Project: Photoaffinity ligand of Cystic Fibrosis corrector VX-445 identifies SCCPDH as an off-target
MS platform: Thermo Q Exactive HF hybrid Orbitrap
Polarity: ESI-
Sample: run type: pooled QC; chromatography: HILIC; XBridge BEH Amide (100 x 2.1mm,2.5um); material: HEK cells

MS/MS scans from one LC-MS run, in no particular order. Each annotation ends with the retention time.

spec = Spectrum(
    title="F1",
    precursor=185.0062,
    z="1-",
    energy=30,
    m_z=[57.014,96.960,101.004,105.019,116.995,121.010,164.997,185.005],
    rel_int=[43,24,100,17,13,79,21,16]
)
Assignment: Assigned ions: 121.010 C4H3F2O2-, 57.014 C3H2F-. Composition C5H4F3O4-; not identified further. Eluted at 5.7 min.

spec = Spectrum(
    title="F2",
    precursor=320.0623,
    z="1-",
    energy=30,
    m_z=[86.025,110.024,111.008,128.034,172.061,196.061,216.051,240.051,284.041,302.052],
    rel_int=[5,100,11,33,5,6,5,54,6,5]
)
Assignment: Ion C11H14NO10-, likely [M-H]- of C11H15NO10; structure open. Class: Carboxylic acids and derivatives. Eluted at 5.6 min.
Possible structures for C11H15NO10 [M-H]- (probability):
- O=C(O)CCC(NC(=O)CC(O)(CC(=O)O)C(=O)O)C(=O)O 0.47
- O=C(O)CCC(NC(=O)C(O)(CC(=O)O)CC(=O)O)C(=O)O 0.30
- not listed 0.23

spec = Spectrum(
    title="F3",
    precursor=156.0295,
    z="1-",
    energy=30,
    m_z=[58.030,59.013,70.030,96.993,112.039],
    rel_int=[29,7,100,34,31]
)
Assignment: Main product ions: 112.039 C5H6NO2-, 96.993 C4HO3-, 70.030 C3H4NO-. Composition C6H6NO4-; not identified further. Eluted at 5.0 min.

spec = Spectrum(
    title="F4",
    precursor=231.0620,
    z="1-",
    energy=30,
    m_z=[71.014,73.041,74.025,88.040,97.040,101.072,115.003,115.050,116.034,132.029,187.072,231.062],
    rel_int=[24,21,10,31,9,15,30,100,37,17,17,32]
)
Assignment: Main product ions: 116.034 C4H6NO3-, 115.050 C4H7N2O2-, 115.003 C4H3O4-, 88.040 C3H6NO2-. Composition C8H11N2O6-; not identified further. Class: Carboxylic acids and derivatives. Eluted at 5.6 min.

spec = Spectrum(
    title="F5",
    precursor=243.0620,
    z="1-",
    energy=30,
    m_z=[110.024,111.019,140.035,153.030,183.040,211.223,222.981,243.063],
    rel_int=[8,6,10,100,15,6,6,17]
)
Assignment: [M-H]- of Pseudouridine (C9H12N2O6); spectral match. OCC1OC(c2cnc(O)nc2O)C(O)C1O. Class: Nucleosides, nucleotides, and analogues > Nucleoside and nucleotide analogues. Eluted at 5.1 min.

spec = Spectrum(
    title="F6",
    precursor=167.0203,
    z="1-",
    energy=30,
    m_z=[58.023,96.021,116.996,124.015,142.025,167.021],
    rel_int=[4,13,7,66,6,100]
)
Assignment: Uric acid, O=c1[nH]c(=O)c2[nH]c(O)nc2[nH]1; C5H4N4O3, [M-H]-. No standard was run. Class: Imidazopyrimidines. Eluted at 5.6 min.
Possible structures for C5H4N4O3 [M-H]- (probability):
- Uric acid, O=c1[nH]c(=O)c2[nH]c(O)nc2[nH]1 0.94
- not listed 0.06

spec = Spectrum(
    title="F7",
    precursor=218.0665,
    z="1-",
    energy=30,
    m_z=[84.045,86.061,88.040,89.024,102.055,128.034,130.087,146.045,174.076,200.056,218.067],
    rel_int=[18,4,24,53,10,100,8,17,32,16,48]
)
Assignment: Peaks explained: 174.076 C7H12NO4-, 128.034 C5H6NO3-, 89.024 C3H5O3-. Composition C8H12NO6-; not identified further. Class: Carboxylic acids and derivatives. Eluted at 5.0 min.

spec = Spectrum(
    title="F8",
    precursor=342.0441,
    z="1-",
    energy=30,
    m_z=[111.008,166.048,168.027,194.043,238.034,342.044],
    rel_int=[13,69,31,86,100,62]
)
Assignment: Ion C11H13NNaO10-, likely [M+Na-2H]- of C11H15NO10; structure open. Class: Carboxylic acids and derivatives. This ion alone may not settle the call. Eluted at 5.7 min.

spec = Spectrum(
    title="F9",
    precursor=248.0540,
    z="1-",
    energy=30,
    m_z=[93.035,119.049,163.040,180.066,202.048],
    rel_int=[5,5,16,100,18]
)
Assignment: Composition C10H11NNaO5-; not identified further. Class: Carboxylic acids and derivatives. This ion alone may not settle the call. Eluted at 5.9 min.

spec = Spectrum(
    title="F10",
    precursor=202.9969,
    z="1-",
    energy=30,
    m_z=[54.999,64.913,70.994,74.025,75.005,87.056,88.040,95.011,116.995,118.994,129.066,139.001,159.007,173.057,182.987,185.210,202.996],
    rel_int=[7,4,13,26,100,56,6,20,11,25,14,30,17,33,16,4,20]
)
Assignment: Ion C5H3F4O4-, likely [M-H]- of C5H4F4O4; structure open. Eluted at 5.6 min.
Possible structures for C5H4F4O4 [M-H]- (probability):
- 2,2,4,4-tetrafluoropentanedioic acid, O=C(O)C(F)(F)CC(F)(F)C(=O)O 0.31
- 2,2,3,3-tetrafluoropentanedioic acid, O=C(O)CC(F)(F)C(F)(F)C(=O)O 0.21
- 2,2,3,4-tetrafluoropentanedioic acid, O=C(O)C(F)C(F)C(F)(F)C(=O)O 0.07
- not listed 0.41

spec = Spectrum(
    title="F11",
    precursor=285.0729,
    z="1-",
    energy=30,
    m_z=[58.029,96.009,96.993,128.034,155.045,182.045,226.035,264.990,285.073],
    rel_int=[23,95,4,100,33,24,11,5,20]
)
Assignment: Composition C11H13N2O7-; not identified further. Class: Carboxylic acids and derivatives. Eluted at 5.6 min.
